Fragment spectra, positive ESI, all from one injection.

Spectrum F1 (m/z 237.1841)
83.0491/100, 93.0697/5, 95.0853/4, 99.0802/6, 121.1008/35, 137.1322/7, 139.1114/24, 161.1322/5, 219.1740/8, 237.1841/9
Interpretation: The ion is C15H25O2+. Confidence 1.00. Retention time: 281 s.
Peak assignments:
  237.1841 C15H25O2+ precursor
  219.1740 C15H23O+ (loss of H2O)
  161.1322 C12H17+ (loss of C3H8O2)
  139.1114 C9H15O+ (loss of C6H10O)
  137.1322 C10H17+
  121.1008 C9H13+
  99.0802 C6H11O+
  93.0697 C7H9+
  83.0491 C5H7O+

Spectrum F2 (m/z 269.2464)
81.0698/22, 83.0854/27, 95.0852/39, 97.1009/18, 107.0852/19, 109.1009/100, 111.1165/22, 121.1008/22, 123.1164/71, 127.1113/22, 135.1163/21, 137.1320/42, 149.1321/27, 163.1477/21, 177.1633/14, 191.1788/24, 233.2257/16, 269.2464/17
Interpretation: The ion is C17H33O2+. Confidence 1.00. Retention time: 322 s.
Peak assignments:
  269.2464 C17H33O2+ precursor
  233.2257 C17H29+ (loss of 2 H2O)
  191.1788 C14H23+ (loss of C3H10O2)
  137.1320 C10H17+
  135.1163 C10H15+
  127.1113 C8H15O+
  123.1164 C9H15+
  121.1008 C9H13+
  111.1165 C8H15+
  109.1009 C8H13+
  107.0852 C8H11+
  97.1009 C7H13+
  95.0852 C7H11+
  83.0854 C6H11+
  81.0698 C6H9+

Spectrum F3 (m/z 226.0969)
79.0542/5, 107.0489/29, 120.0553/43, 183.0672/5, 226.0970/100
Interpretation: Level 2: Drometrizole | C13H11N3O | [M+H]+ | Cc1ccc(O)c(-n2nc3ccccc3n2)c1. Retention time: 317 s.
Peak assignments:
  226.0970 C13H12N3O+ precursor
  183.0672 C12H9NO+•
  120.0553 C6H6N3+
  107.0489 C7H7O+
  79.0542 C6H7+

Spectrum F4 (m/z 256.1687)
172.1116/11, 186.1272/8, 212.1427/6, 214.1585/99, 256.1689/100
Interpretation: The ion is C17H22NO+. Confidence 0.99. Retention time: 319 s.
Peak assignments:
  256.1689 C17H22NO+ precursor
  214.1585 C15H20N+ (loss of C2H2O)
  212.1427 C15H18N+ (loss of C2H4O)
  186.1272 C13H16N+ (loss of C4H6O)
  172.1116 C12H14N+ (loss of C5H8O)

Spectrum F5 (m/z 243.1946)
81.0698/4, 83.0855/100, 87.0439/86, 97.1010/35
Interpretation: The ion is C14H27O3+. Confidence 1.00. Retention time: 291 s.
Peak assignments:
  97.1010 C7H13+
  87.0439 C4H7O2+
  83.0855 C6H11+
  81.0698 C6H9+

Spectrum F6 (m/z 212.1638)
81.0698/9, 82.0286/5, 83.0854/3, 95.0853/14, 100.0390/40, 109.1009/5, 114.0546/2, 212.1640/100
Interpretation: The ion is C12H22NO2+. Confidence 1.00. Retention time: 294 s.
Peak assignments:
  212.1640 C12H22NO2+ precursor
  114.0546 C5H8NO2+ (loss of C7H14)
  109.1009 C8H13+
  100.0390 C4H6NO2+
  95.0853 C7H11+
  83.0854 C6H11+
  82.0286 C4H4NO+
  81.0698 C6H9+

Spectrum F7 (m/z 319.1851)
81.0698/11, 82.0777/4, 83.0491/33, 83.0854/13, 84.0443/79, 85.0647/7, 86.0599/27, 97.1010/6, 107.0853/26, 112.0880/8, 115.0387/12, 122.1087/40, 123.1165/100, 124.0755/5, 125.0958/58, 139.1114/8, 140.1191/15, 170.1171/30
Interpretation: Level 4: C14H26N2O6 | [M+H]+. Retention time: 273 s.
Peak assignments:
  170.1171 C9H16NO2+
  139.1114 C9H15O+
  125.0958 C8H13O+
  124.0755 C7H10NO+
  123.1165 C9H15+
  115.0387 C5H7O3+
  107.0853 C8H11+
  97.1010 C7H13+
  86.0599 C4H8NO+
  85.0647 C5H9O+
  84.0443 C4H6NO+
  83.0854 C6H11+
  83.0491 C5H7O+
  81.0698 C6H9+

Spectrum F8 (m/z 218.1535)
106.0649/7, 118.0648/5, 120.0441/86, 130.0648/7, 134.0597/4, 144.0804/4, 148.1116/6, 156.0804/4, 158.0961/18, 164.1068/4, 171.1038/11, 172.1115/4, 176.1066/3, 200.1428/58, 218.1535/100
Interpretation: Ion C14H20NO+, likely [M+H]+ of C14H19NO; structure open. Confidence 0.75. Retention time: 265 s.
Peak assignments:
  218.1535 C14H20NO+ precursor
  200.1428 C14H18N+ (loss of H2O)
  172.1115 C12H14N+ (loss of C2H6O)
  171.1038 C12H13N+•
  164.1068 C10H14NO+ (loss of C4H6)
  158.0961 C11H12N+ (loss of C3H8O)
  156.0804 C11H10N+ (loss of C3H10O)
  148.1116 C10H14N+ (loss of C4H6O)
  144.0804 C10H10N+ (loss of C4H10O)
  134.0597 C8H8NO+ (loss of C6H12)
  130.0648 C9H8N+ (loss of C5H12O)
  120.0441 C7H6NO+ (loss of C7H14)
  118.0648 C8H8N+
  106.0649 C7H8N+

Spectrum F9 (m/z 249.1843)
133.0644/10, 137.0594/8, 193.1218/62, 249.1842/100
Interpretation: The ion is C16H25O2+. Confidence 1.00. Retention time: 314 s.
Peak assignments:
  249.1842 C16H25O2+ precursor
  193.1218 C12H17O2+ (loss of C4H8)
  137.0594 C8H9O2+
  133.0644 C9H9O+

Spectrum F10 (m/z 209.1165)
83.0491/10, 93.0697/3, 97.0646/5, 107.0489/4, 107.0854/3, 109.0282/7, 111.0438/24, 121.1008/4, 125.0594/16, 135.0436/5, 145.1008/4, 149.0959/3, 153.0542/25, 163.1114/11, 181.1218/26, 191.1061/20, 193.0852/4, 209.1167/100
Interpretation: The ion is C12H17O3+. Confidence 0.99. Retention time: 293 s.
Peak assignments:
  209.1167 C12H17O3+ precursor
  193.0852 C11H13O3+ (loss of CH4)
  191.1061 C12H15O2+ (loss of H2O)
  181.1218 C11H17O2+ (loss of CO)
  163.1114 C11H15O+ (loss of CH2O2)
  153.0542 C8H9O3+ (loss of C4H8)
  149.0959 C10H13O+ (loss of C2H4O2)
  145.1008 C11H13+ (loss of CH2O2 + H2O)
  135.0436 C8H7O2+ (loss of C4H10O)
  125.0594 C7H9O2+ (loss of C5H8O)
  121.1008 C9H13+ (loss of C3H4O3)
  111.0438 C6H7O2+ (loss of C6H10O)
  109.0282 C6H5O2+
  107.0854 C8H11+
  107.0489 C7H7O+
  97.0646 C6H9O+
  93.0697 C7H9+
  83.0491 C5H7O+

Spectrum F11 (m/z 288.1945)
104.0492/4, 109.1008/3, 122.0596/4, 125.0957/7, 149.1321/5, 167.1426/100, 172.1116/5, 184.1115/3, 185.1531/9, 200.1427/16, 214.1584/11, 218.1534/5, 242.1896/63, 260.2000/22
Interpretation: The ion is C18H26NO2+. Confidence 0.99. Retention time: 282 s.
Peak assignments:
  260.2000 C17H26NO+ (loss of CO)
  242.1896 C17H24N+ (loss of CH2O2)
  218.1534 C14H20NO+ (loss of C4H6O)
  214.1584 C15H20N+ (loss of C3H6O2)
  200.1427 C14H18N+ (loss of C4H8O2)
  185.1531 C11H21O2+
  172.1116 C12H14N+
  167.1426 C11H19O+
  149.1321 C11H17+
  125.0957 C8H13O+

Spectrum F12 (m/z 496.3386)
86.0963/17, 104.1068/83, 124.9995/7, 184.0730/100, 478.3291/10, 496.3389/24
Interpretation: Fragments are those of a lysophosphatidylcholine. Mass fits LPC 16:0, C24H50NO7P, as [M+H]+. Retention time: 303 s.
Peak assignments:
  496.3389 C24H51NO7P+ precursor
  478.3291 C24H49NO6P+ (loss of H2O)
  184.0730 C5H15NO4P+
  124.9995 C2H6O4P+
  104.1068 C5H14NO+
  86.0963 C5H12N+

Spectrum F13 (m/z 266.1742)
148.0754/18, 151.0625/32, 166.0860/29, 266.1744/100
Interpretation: Ion C15H24NO3+, likely [M+H]+ of C15H23NO3; structure open. Likely class: Benzene and substituted derivatives. Confidence 1.00. Retention time: 302 s.
Peak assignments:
  266.1744 C15H24NO3+ precursor
  166.0860 C9H12NO2+
  151.0625 C8H9NO2+•
  148.0754 C9H10NO+
Ranked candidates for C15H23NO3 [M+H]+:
  0.46 2-butoxyethyl 4-(dimethylamino)benzoate, CCCCOCCOC(=O)c1ccc(N(C)C)cc1
  0.23 6-hydroxyhexyl 4-(dimethylamino)benzoate, CN(C)c1ccc(C(=O)OCCCCCCO)cc1
  0.31 not listed

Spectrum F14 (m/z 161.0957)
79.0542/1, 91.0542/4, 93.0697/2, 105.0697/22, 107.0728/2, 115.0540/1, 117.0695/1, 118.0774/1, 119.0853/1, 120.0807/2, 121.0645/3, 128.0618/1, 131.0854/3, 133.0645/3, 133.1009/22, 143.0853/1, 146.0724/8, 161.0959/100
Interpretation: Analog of 4-Phenyl-3-buten-2-one (CC(=O)C=Cc1ccccc1); mass difference +14.0157, +CH2. Ion C11H13O+, neutral C11H12O. Most simply one more CH2 (methylated form or homolog), position undetermined. The scaffold is a hypothesis. Retention time: 312 s.
Peak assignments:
  161.0959 C11H13O+ precursor
  146.0724 C10H10O+•
  143.0853 C11H11+ (loss of H2O)
  133.1009 C10H13+ (loss of CO)
  131.0854 C10H11+ (loss of CH2O)
  121.0645 C8H9O+ (loss of C3H4)
  119.0853 C9H11+ (loss of C2H2O)
  117.0695 C9H9+ (loss of C2H4O)
  115.0540 C9H7+ (loss of C2H6O)
  105.0697 C8H9+ (loss of C3H4O)
  93.0697 C7H9+ (loss of C4H4O)
  91.0542 C7H7+ (loss of C4H6O)
  79.0542 C6H7+ (loss of C5H6O)

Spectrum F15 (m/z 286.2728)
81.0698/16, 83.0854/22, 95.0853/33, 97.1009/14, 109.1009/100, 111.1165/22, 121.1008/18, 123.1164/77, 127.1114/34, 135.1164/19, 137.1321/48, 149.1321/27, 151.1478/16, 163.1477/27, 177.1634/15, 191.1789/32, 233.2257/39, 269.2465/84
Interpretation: Ion C17H36NO2+, likely [M+NH4]+ of C17H32O2; structure open. Confidence 0.95. Retention time: 323 s.
Peak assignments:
  269.2465 C17H33O2+ (loss of NH3)
  233.2257 C17H29+ (loss of 2 H2O + NH3)
  191.1789 C14H23+ (loss of C3H13NO2)
  151.1478 C11H19+
  149.1321 C11H17+
  137.1321 C10H17+
  135.1164 C10H15+
  127.1114 C8H15O+
  123.1164 C9H15+
  121.1008 C9H13+
  111.1165 C8H15+
  109.1009 C8H13+
  97.1009 C7H13+
  95.0853 C7H11+
  83.0854 C6H11+
  81.0698 C6H9+

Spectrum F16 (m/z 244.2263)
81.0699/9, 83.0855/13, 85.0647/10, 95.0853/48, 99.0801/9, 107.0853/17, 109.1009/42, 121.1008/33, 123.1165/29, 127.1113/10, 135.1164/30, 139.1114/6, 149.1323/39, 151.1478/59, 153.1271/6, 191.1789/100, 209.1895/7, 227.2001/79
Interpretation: The ion is C14H30NO2+. Confidence 1.00. Retention time: 270 s.
Peak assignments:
  227.2001 C14H27O2+ (loss of NH3)
  209.1895 C14H25O+ (loss of H2O + NH3)
  191.1789 C14H23+ (loss of 2 H2O + NH3)
  151.1478 C11H19+ (loss of C3H11NO2)
  149.1323 C11H17+ (loss of C3H13NO2)
  127.1113 C8H15O+
  123.1165 C9H15+
  121.1008 C9H13+
  109.1009 C8H13+
  107.0853 C8H11+
  99.0801 C6H11O+
  95.0853 C7H11+
  85.0647 C5H9O+
  83.0855 C6H11+
  81.0699 C6H9+

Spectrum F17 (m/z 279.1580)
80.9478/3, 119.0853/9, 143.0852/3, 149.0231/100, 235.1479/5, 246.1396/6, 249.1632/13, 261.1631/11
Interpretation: Ion C16H23O4+, likely [M+H]+ of C16H22O4; structure open. Likely class: Benzene and substituted derivatives. Confidence 0.92. Retention time: 334 s.
Peak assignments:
  149.0231 C8H5O3+
  119.0853 C9H11+
Ranked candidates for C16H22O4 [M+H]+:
  0.39 Dibutyl phthalate, CCCCOC(=O)c1ccccc1C(=O)OCCCC
  0.08 Diisobutyl phthalate, CC(C)COC(=O)c1ccccc1C(=O)OCC(C)C
  0.05 Octyl hydrogen phthalate, CCCCCCCCOC(=O)c1ccccc1C(=O)O
  0.48 not listed

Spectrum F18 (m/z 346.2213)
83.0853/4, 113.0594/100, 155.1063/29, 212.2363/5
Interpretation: The ion is C17H32NO6+. Confidence 0.94. Retention time: 287 s.
Peak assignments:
  212.2363 C14H30N+
  155.1063 C9H15O2+
  113.0594 C6H9O2+

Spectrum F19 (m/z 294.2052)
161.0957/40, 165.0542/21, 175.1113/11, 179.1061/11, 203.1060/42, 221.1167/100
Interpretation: The ion is C17H28NO3+. Likely class: Benzene and substituted derivatives. Confidence 1.00. Retention time: 311 s.
Peak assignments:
  221.1167 C13H17O3+ (loss of C4H11N)
  179.1061 C11H15O2+
  175.1113 C12H15O+
  165.0542 C9H9O3+
  161.0957 C11H13O+

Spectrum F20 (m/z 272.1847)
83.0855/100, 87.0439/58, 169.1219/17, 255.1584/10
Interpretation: The ion is C14H26NO4+. Confidence 1.00. Retention time: 314 s.
Peak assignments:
  255.1584 C14H23O4+ (loss of NH3)
  169.1219 C10H17O2+
  87.0439 C4H7O2+
  83.0855 C6H11+

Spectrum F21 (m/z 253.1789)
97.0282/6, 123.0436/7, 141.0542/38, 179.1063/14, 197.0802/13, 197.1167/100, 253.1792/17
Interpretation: Ion C15H25O3+, likely [M+H]+ of C15H24O3; structure open. Confidence 0.92. Retention time: 282 s.
Peak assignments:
  253.1792 C15H25O3+ precursor
  197.1167 C11H17O3+ (loss of C4H8)
  179.1063 C11H15O2+ (loss of C4H10O)
  141.0542 C7H9O3+
  123.0436 C7H7O2+
  97.0282 C5H5O2+

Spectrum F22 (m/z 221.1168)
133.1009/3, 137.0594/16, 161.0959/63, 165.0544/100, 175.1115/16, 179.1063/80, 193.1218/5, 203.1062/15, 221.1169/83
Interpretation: The ion is C13H17O3+. Confidence 1.00. Retention time: 311 s.
Peak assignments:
  221.1169 C13H17O3+ precursor
  203.1062 C13H15O2+ (loss of H2O)
  193.1218 C12H17O2+ (loss of CO)
  179.1063 C11H15O2+ (loss of C2H2O)
  175.1115 C12H15O+ (loss of CH2O2)
  165.0544 C9H9O3+ (loss of C4H8)
  161.0959 C11H13O+ (loss of C2H4O2)
  137.0594 C8H9O2+ (loss of C5H8O)

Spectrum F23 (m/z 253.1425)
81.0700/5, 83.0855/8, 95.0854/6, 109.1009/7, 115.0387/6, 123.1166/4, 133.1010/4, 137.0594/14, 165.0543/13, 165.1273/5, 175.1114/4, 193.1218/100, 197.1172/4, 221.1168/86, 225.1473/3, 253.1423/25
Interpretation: Ion C14H21O4+, likely [M+H]+ of C14H20O4; structure open. Confidence 0.97. Retention time: 329 s.
Peak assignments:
  253.1423 C14H21O4+ precursor
  221.1168 C13H17O3+ (loss of CH4O)
  197.1172 C11H17O3+ (loss of C3H4O)
  193.1218 C12H17O2+ (loss of C2H4O2)
  165.1273 C11H17O+ (loss of C3H4O3)
  165.0543 C9H9O3+ (loss of C5H12O)
  137.0594 C8H9O2+
  133.1010 C10H13+
  123.1166 C9H15+
  115.0387 C5H7O3+
  109.1009 C8H13+
  95.0854 C7H11+
  83.0855 C6H11+
  81.0700 C6H9+
Ranked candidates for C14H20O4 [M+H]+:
  0.09 COC(=O)CCC(=O)C1=C(C)C(=O)CCC1(C)C (in silico)
  0.07 COC(=O)C1(C)CC2C(=O)CC1(C)C(=O)C2(C)C
  0.84 not listed

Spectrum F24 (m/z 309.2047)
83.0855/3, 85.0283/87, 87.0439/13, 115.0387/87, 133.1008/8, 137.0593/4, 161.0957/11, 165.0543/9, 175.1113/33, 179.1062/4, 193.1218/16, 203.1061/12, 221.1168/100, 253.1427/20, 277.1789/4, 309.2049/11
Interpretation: The ion is C18H29O4+. Confidence 0.97. Retention time: 307 s.
Peak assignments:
  309.2049 C18H29O4+ precursor
  277.1789 C17H25O3+ (loss of CH4O)
  253.1427 C14H21O4+ (loss of C4H8)
  221.1168 C13H17O3+ (loss of C5H12O)
  193.1218 C12H17O2+
  175.1113 C12H15O+
  165.0543 C9H9O3+
  161.0957 C11H13O+
  133.1008 C10H13+
  115.0387 C5H7O3+
  87.0439 C4H7O2+
  85.0283 C4H5O2+

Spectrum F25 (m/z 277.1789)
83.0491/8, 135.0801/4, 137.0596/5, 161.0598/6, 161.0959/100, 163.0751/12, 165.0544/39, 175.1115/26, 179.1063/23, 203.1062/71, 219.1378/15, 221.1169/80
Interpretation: The ion is C17H25O3+. Confidence 1.00. Retention time: 312 s.
Peak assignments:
  221.1169 C13H17O3+ (loss of C4H8)
  219.1378 C14H19O2+ (loss of C3H6O)
  203.1062 C13H15O2+ (loss of C4H10O)
  179.1063 C11H15O2+ (loss of C6H10O)
  175.1115 C12H15O+
  165.0544 C9H9O3+
  163.0751 C10H11O2+
  161.0959 C11H13O+
  161.0598 C10H9O2+
  137.0596 C8H9O2+
  83.0491 C5H7O+

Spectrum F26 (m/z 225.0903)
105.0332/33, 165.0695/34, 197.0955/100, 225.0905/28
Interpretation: The ion is C15H13O2+. Confidence 1.00. Retention time: 280 s.
Peak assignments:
  225.0905 C15H13O2+ precursor
  197.0955 C14H13O+ (loss of CO)
  165.0695 C13H9+ (loss of C2H4O2)
  105.0332 C7H5O+

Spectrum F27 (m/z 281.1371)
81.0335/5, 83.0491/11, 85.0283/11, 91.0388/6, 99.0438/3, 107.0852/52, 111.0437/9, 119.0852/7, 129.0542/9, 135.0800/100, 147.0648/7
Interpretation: The ion is C15H21O5+. Confidence 0.99. Retention time: 268 s.
Peak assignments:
  147.0648 C6H11O4+
  135.0800 C9H11O+
  129.0542 C6H9O3+
  119.0852 C9H11+
  111.0437 C6H7O2+
  107.0852 C8H11+
  91.0388 C3H7O3+
  85.0283 C4H5O2+
  83.0491 C5H7O+
  81.0335 C5H5O+
Ranked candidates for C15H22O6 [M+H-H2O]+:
  0.09 Cc1ccc(C2OC(CO)C(O)C(C(O)CO)O2)cc1C
  0.05 Cc1ccc(C2OCC(O)C(C(O)C(O)CO)O2)c(C)c1
  0.86 not listed

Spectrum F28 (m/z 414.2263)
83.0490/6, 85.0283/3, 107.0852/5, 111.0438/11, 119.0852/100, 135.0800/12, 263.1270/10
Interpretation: The ion is C24H32NO5+. Confidence 0.96. Retention time: 317 s.
Peak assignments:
  263.1270 C15H19O4+
  135.0800 C9H11O+
  119.0852 C9H11+
  111.0438 C6H7O2+
  107.0852 C8H11+
  83.0490 C5H7O+

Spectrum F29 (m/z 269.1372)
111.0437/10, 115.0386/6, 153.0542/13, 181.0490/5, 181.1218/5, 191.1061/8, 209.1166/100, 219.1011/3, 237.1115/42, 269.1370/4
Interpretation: The ion is C14H21O5+. Confidence 1.00. Retention time: 293 s.
Peak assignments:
  269.1370 C14H21O5+ precursor
  237.1115 C13H17O4+ (loss of CH4O)
  209.1166 C12H17O3+ (loss of C2H4O2)
  191.1061 C12H15O2+ (loss of C2H6O3)
  181.1218 C11H17O2+ (loss of C3H4O3)
  181.0490 C9H9O4+ (loss of C5H12O)
  153.0542 C8H9O3+
  115.0386 C5H7O3+
  111.0437 C6H7O2+

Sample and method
Source: Homo sapiens
MS platform: Q Exactive
Study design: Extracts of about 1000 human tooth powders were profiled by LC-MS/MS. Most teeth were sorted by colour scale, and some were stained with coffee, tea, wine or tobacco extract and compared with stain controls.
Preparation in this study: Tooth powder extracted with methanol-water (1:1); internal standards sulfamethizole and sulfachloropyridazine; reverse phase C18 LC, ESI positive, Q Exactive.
Extract: methanol-water (1:1)
Material: tooth powder
Method: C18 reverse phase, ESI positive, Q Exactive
Clinical group: no disease reported
Project: phase2 1000 teeth
MassIVE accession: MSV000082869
